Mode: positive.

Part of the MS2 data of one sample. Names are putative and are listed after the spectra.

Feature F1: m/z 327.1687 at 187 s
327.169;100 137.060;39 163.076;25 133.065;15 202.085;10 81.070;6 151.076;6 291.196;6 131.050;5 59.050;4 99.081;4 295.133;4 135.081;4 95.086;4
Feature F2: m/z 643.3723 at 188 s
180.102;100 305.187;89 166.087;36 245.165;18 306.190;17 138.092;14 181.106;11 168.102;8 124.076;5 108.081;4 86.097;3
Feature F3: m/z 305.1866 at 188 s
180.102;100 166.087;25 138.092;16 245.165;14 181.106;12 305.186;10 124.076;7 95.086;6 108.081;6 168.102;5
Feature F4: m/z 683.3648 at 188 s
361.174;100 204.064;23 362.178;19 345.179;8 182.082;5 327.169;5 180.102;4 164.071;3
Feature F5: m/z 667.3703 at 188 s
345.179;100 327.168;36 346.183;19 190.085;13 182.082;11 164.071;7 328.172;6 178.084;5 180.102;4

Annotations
F1 (327.1687): Ion formula C17H24N2NaO3+; adduct and structure open. This ion alone may not settle the call.
Peak assignments: 327.169: C17H24N2NaO3+ (precursor) | 202.085: C10H13NNaO2+ | 163.076: C10H11O2+ | 151.076: C9H11O2+ | 137.060: C8H9O2+ | 135.081: C9H11O+ | 133.065: C9H9O+ | 131.050: C9H7O+ | 99.081: C6H11O+ | 95.086: C7H11+ | 81.070: C6H9+ | 59.050: C3H7O+
F2 (643.3723): Unassigned.
F3 (305.1866): Ion formula C17H25N2O3+; adduct and structure open.
Peak assignments: 305.186: C17H25N2O3+ (precursor) | 245.165: C15H21N2O+ loss of C2H4O2 | 180.102: C10H14NO2+ | 168.102: C9H14NO2+ | 166.087: C9H12NO2+ | 138.092: C8H12NO+ | 124.076: C7H10NO+ | 108.081: C7H10N+ | 95.086: C7H11+
F4 (683.3648): Not annotated.
F5 (667.3703): Unassigned.
